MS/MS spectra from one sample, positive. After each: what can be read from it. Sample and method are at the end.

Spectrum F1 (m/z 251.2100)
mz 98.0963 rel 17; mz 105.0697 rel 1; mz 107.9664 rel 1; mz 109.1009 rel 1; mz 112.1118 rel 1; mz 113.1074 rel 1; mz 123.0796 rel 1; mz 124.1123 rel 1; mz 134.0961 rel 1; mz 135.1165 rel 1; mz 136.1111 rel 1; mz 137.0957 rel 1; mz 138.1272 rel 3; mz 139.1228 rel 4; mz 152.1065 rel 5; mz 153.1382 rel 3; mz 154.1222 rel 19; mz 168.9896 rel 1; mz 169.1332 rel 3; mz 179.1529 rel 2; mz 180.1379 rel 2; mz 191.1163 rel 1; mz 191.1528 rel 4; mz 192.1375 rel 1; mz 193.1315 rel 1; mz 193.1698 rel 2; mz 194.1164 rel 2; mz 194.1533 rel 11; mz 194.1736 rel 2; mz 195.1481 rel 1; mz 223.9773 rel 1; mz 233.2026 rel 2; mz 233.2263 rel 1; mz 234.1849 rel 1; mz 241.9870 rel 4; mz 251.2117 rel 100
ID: Ion C15H27N2O+; neutral C15H26N2O, RDBE 4; structure open. tR 86.4 min.
Peaks: 98.0963 C6H12N+ | 105.0697 C8H9+ | 109.1009 C8H13+ | 112.1118 C7H14N+ | 113.1074 C6H13N2+ | 123.0796 C8H11O+ | 124.1123 C8H14N+ | 134.0961 C9H12N+ | 135.1165 C10H15+ | 136.1111 C9H14N+ | 137.0957 C9H13O+ | 138.1272 C9H16N+ | 139.1228 C8H15N2+ | 152.1065 C9H14NO+ loss of C6H13N | 153.1382 C9H17N2+ loss of C6H10O | 154.1222 C9H16NO+ loss of C6H11N | 169.1332 C9H17N2O+ loss of C6H10 | 179.1529 C11H19N2+ loss of C4H8O | 180.1379 C11H18NO+ loss of C4H9N | 191.1528 C12H19N2+ loss of C3H8O | 192.1375 C12H18NO+ loss of C3H9N | 193.1698 C12H21N2+ loss of C3H6O | 194.1533 C12H20NO+ loss of C3H7N | 195.1481 C11H19N2O+ loss of C4H8 | 234.1849 C15H24NO+ loss of NH3 | 251.2117 C15H27N2O+ precursor

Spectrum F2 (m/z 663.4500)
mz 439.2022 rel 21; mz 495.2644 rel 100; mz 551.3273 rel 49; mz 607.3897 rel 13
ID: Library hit: Tris(2,4-di-tert-butylphenyl)phosphate; C42H63O4P; [M+H]+; c1c(C(C)(C)C)ccc(OP(=O)(Oc2ccc(C(C)(C)C)cc2C(C)(C)C)Oc2ccc(C(C)(C)C)cc2C(C)(C)C)c1C(C)(C)C. No standard was run, so an isomer is possible. tR 86.8 min.
Peaks: 439.2022 C26H32O4P+ | 495.2644 C30H40O4P+ | 551.3273 C34H48O4P+ | 607.3897 C38H56O4P+ loss of C4H8

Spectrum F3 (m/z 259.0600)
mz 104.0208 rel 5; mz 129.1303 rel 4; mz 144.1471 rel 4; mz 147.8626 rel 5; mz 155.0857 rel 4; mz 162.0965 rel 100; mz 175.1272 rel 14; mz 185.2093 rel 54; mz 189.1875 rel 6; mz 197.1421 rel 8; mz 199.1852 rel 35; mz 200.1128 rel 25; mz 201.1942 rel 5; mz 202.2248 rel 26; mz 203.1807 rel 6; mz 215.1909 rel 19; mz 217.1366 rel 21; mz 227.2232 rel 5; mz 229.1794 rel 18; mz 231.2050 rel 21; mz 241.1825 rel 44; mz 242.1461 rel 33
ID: No annotation. tR 87.0 min.

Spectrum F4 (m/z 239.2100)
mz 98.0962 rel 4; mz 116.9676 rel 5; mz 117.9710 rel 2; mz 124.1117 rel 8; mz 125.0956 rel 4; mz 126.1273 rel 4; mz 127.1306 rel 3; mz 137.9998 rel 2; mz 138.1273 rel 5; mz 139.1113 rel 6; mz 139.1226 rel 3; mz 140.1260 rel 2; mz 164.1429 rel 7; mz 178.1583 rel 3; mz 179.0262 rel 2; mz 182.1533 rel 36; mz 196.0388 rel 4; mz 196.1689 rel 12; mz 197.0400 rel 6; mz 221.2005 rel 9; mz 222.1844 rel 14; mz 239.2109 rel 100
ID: Ion C14H27N2O+, likely [M+H]+ of C14H26N2O; structure open. Estimated probability 0.71. tR 87.1 min.
Peaks: 98.0962 C6H12N+ | 124.1117 C8H14N+ | 125.0956 C8H13O+ | 126.1273 C8H16N+ | 138.1273 C9H16N+ | 139.1113 C9H15O+ | 139.1226 C8H15N2+ | 164.1429 C11H18N+ loss of C3H9NO | 178.1583 C12H20N+ loss of C2H7NO | 182.1533 C11H20NO+ loss of C3H7N | 196.1689 C12H22NO+ loss of C2H5N | 221.2005 C14H25N2+ loss of H2O | 222.1844 C14H24NO+ loss of NH3 | 239.2109 C14H27N2O+ precursor

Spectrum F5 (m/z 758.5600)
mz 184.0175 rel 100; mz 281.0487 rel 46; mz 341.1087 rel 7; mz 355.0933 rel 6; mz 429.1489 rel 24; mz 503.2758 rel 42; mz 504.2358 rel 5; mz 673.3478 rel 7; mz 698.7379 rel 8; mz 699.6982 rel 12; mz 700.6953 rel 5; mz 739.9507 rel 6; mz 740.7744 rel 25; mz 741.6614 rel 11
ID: No confident match or formula. tR 87.3 min.

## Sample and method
Organism or sample type: Homo sapiens
Acquired on: LTQ Orbitrap Velos
Study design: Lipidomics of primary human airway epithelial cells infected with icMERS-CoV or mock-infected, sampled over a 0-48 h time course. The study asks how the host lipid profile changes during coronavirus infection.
Treatment: mock infection
Time: 0 h
Material: primary human airway epithelial cells
Method: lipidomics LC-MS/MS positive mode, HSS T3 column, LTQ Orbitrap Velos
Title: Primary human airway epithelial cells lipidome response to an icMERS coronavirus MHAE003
